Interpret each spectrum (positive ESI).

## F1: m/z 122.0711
[54.034, 435] (C3H4N+ loss of C3H4N2),[58.998, 231],[70.065, 89],[77.008, 217],[80.050, 1189] (C5H6N+ loss of CH2N2)
[81.045, 8843] (C4H5N2+ loss of C2H3N),[82.014, 795],[84.081, 91],[95.060, 206],[97.008, 247]
[100.024, 4924],[105.003, 184],[110.013, 135],[118.035, 1752],[119.019, 187]
[120.018, 90],[122.071, 10000] (C6H8N3+ precursor)
-> Ion formula C6H8N3+; adduct and structure open. (p = 1.00). Eluted at 17 s.

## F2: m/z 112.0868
[68.050, 274],[70.065, 155],[70.980, 493],[83.060, 761] (C4H7N2+ loss of CH3N),[84.011, 334]
[88.990, 1068],[95.024, 175],[95.060, 10000] (C5H7N2+ loss of NH3),[102.022, 1698],[105.003, 116]
[107.001, 2915],[112.087, 2793] (C5H10N3+ precursor)
-> Ion formula C5H10N3+; adduct and structure open. May be an in-source fragment. (p = 1.00). Eluted at 17 s.

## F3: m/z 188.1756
[58.066, 533] (C3H8N+),[72.045, 278] (C3H6NO+),[72.081, 10000] (C4H10N+ from *CCCCN),[84.081, 306] (C5H10N+),[100.076, 9067] (C5H10NO+ from *CCCNC(C)=O)
[112.112, 539] (C7H14N+ loss of C2H8N2O),[114.091, 1777] (C6H12NO+ loss of C3H10N2),[117.102, 1329] (C5H13N2O+ from *NCCCNC(C)=O),[128.071, 164],[131.118, 299] (C6H15N2O+ from *CNCCCNC(C)=O)
[137.012, 377],[142.086, 174],[143.118, 110] (C7H15N2O+ loss of C2H7N),[155.022, 149],[161.003, 114]
[161.029, 106],[165.007, 706],[170.063, 314],[170.165, 120] (C9H20N3+ loss of H2O),[171.149, 5835] (C9H19N2O+ loss of NH3)
[183.017, 145],[188.175, 5347] (C9H22N3O+ precursor)
-> [M+H]+, C9H21N3O, CC(=O)NCCCNCCCCN, N1-Acetylspermidine [level 2] Stereochemistry is not determined. Eluted at 18 s.

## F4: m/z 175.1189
[56.965, 516],[58.065, 105],[60.056, 6807],[70.065, 10000] (C4H8N+),[72.081, 741] (C4H10N+)
[84.045, 168],[84.081, 546],[84.960, 918],[100.076, 374],[100.991, 605]
[102.970, 178],[103.024, 277],[112.075, 363],[112.087, 777] (C5H10N3+ loss of CH5NO2),[113.071, 106] (C5H9N2O+ loss of CH6N2O)
[114.102, 159] (C5H12N3+ loss of CH3NO2),[115.087, 377] (C5H11N2O+ loss of CH4N2O),[116.070, 6543] (C5H10NO2+ from *CCCC(N)C(=O)O),[119.001, 416],[121.034, 124]
[129.066, 107],[130.050, 103],[130.087, 321],[130.097, 2419] (C5H12N3O+ loss of CH3NO),[131.019, 339]
[133.034, 117],[146.997, 154],[149.029, 127],[157.035, 234],[157.061, 124]
[157.108, 399] (C6H13N4O+ loss of H2O),[158.092, 1940] (C6H12N3O2+ loss of NH3),[158.117, 229],[164.991, 120],[165.007, 521]
[175.119, 7178] (C6H15N4O2+ precursor)
-> Neutral formula C6H14N4O2 ([M+H]+); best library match Arginine, SMILES N=C(N)NCCCC(N)C(=O)O. Eluted at 18 s.

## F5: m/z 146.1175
[55.055, 145],[56.965, 126],[58.065, 118],[60.081, 4111],[67.055, 529] (C5H7+ loss of C2H9NO2)
[69.070, 559] (C5H9+ loss of C2H7NO2),[72.081, 1052],[75.092, 76],[82.014, 92],[83.086, 127]
[84.081, 925],[86.096, 216],[86.993, 107],[87.044, 6812] (C4H7O2+ loss of C3H9N),[87.080, 185]
[91.054, 208],[93.070, 1581] (C7H9+ loss of 2 H2O + NH3),[100.024, 502],[100.075, 111],[101.060, 291] (C5H9O2+ loss of C2H7N)
[105.003, 309],[110.008, 139],[111.080, 1655] (C7H11O+ loss of H2O + NH3),[112.112, 324],[118.035, 536]
[118.086, 179],[119.001, 94],[128.019, 956],[128.107, 143],[129.091, 635] (C7H13O2+ loss of NH3)
[129.139, 143],[130.086, 254],[132.019, 117],[136.045, 177],[137.012, 1017]
[146.117, 10000] (C7H16NO2+ precursor)
-> Ion formula C7H16NO2+; adduct and structure open. (p = 1.00). Eluted at 19 s.

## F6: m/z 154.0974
[82.014, 221],[95.060, 10000] (C5H7N2+ from *CCc1c[nH]cn1),[97.076, 133],[100.024, 1120],[103.024, 205]
[112.087, 3162] (C5H10N3+ loss of C2H2O),[113.008, 993],[118.035, 379],[128.019, 183],[131.019, 8530]
[132.020, 182],[136.024, 331],[136.087, 2021] (C7H10N3+ loss of H2O),[144.050, 109],[149.029, 1980]
[154.097, 3389] (C7H12N3O+ precursor)
-> C7H11N3O, seen as [M+H]+. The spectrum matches N-Acetylhistamine, CC(=O)NCCc1c[nH]cn1 (MSI level 2). Eluted at 19 s.

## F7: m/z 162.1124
[57.034, 52],[60.081, 1801] (C3H10N+),[70.066, 137] (C4H8N+ loss of C3H8O3),[72.045, 98],[79.054, 265] (C6H7+ loss of CH9NO3)
[81.070, 236] (C6H9+ loss of CH7NO3),[84.044, 148] (C4H6NO+ loss of C3H10O2),[84.960, 69],[85.028, 533] (C4H5O2+ loss of C3H11NO),[85.065, 120] (C5H9O+ loss of C2H7NO2)
[88.076, 281] (C4H10NO+ loss of C3H6O2),[98.060, 57],[102.091, 753] (C5H12NO+ loss of C2H4O2),[103.039, 2524] (C4H7O3+ loss of C3H9N),[109.065, 101]
[116.053, 51],[116.071, 79],[121.039, 96],[126.091, 81],[127.075, 245] (C7H11O2+ loss of H2O + NH3)
[134.020, 76],[134.036, 206],[144.101, 129] (C7H14NO2+ loss of H2O),[145.086, 72],[152.046, 109]
[156.975, 824],[162.112, 10000] (C7H16NO3+ precursor)
-> Ion formula C7H16NO3+; adduct and structure open. Likely class: Organonitrogen compounds. (p = 1.00). Eluted at 21 s.

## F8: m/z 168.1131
[81.045, 154],[95.060, 4128] (C5H7N2+ loss of C3H7NO),[105.003, 104],[107.049, 10000] (C7H7O+ loss of CH7N3),[112.087, 1490] (C5H10N3+ loss of C3H4O)
[122.071, 160],[126.066, 2983] (C5H8N3O+ loss of C3H6),[131.019, 300],[133.065, 133],[144.997, 101]
[150.055, 196],[150.102, 905] (C8H12N3+ loss of H2O),[151.061, 2314],[154.035, 251],[168.113, 1881] (C8H14N3O+ precursor)
-> C8H14N3O+; most likely C8H13N3O as [M+H]+. No structure assigned. (p = 0.91). Eluted at 22 s.
Possible structures for C8H13N3O [M+H]+ (probability): N-[2-(1H-imidazol-5-yl)ethyl]propanamide, CCC(=O)NCCc1cnc[nH]1 (in silico), p=13% | not listed, p=87%

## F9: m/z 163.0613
[60.081, 167],[61.029, 54],[61.085, 94],[80.050, 88],[84.081, 107]
[84.960, 189],[85.028, 175],[88.076, 52],[103.039, 107],[104.042, 135]
[106.065, 67],[120.055, 90],[120.081, 97],[121.039, 2491] (C6H5N2O+ loss of CH2N2),[128.951, 54]
[130.065, 108],[131.019, 131],[132.081, 134],[135.032, 184],[135.043, 53]
[136.050, 159] (C6H6N3O+ loss of HCN),[145.035, 100],[146.035, 1914] (C7H4N3O+ loss of NH3),[153.042, 69],[157.975, 54]
[163.061, 10000] (C7H7N4O+ precursor)
-> C7H7N4O+; most likely C7H6N4O as [M+H]+. No structure assigned. (p = 0.95). Eluted at 23 s.
Possible structures for C7H6N4O [M+H]+ (probability): 2-amino-4aH-pyrido[2,3-d]pyrimidin-4-one, NC1=NC(=O)C2C=CC=NC2=N1, p=15% | 2-amino-5-methylpyrrolo[2,3-d]pyrimidin-4-one, CC1=C2C(=O)N=C(N)N=C2N=C1, p=8% | 2-amino-4aH-pyrido[3,4-d]pyrimidin-4-one, NC1=NC(=O)C2C=CN=CC2=N1, p=6% | 2-amino-3H-pyrido[4,3-d]pyrimidin-4-one, Nc1nc2ccncc2c(=O)[nH]1, p=4% | not listed, p=67%

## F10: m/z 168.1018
[81.045, 335],[95.060, 2067],[107.049, 10000] (C7H7O+ loss of C2H7NO),[112.087, 756],[122.071, 293]
[126.066, 3562],[133.065, 120],[144.997, 174],[150.055, 151],[150.102, 380]
[151.061, 2546]
-> Ion formula C9H14NO2+; adduct and structure open. (p = 0.90). Eluted at 24 s.

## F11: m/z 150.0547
[53.039, 110],[56.050, 134],[61.011, 67],[65.039, 104],[67.055, 926] (C5H7+ loss of C3HNO2)
[79.054, 162] (C6H7+ loss of C2HNO2),[80.068, 50],[81.034, 53],[86.993, 59],[94.065, 3999] (C6H8N+ loss of C2O2)
[95.049, 103],[95.060, 302],[96.044, 70],[99.003, 92],[100.024, 188]
[104.053, 107],[105.003, 93],[105.963, 137],[106.065, 1456] (C7H8N+ loss of CO2),[107.049, 205] (C7H7O+ loss of HNCO)
[109.052, 56],[109.945, 57],[110.009, 68],[118.035, 53],[122.019, 452]
[122.060, 2666] (C7H8NO+ loss of CO),[122.071, 633],[123.014, 63],[128.019, 291],[132.003, 132]
[132.080, 72],[133.032, 66],[146.030, 68],[148.040, 64],[150.055, 10000] (C8H8NO2+ precursor)
-> Ion formula C8H8NO2+; adduct and structure open. (p = 1.00). Eluted at 26 s.

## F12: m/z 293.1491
[84.081, 526] (C5H10N+),[87.044, 10000] (C4H7O2+),[88.022, 359],[146.060, 1426] (C9H8NO+),[146.118, 955] (C7H16NO2+)
[148.040, 1869] (C8H6NO2+),[154.062, 300],[161.071, 2256] (C9H9N2O+),[216.066, 667] (C12H10NO3+ loss of C3H11NO),[234.075, 1570]
[293.150, 5518] (C15H21N2O4+ precursor)
-> C15H21N2O4+; most likely C15H21N2O4 as [M]+. No structure assigned. (p = 0.87). Eluted at 27 s.
Possible structures for C15H21N2O4 [M]+ (probability): C[N+](C)(C)CCOC(=O)CC1(O)C(=O)Nc2ccccc21 (in silico), p=23% | not listed, p=77%

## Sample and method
Source given for the study: environmental samples
Acquired on: Q Exactive
Method: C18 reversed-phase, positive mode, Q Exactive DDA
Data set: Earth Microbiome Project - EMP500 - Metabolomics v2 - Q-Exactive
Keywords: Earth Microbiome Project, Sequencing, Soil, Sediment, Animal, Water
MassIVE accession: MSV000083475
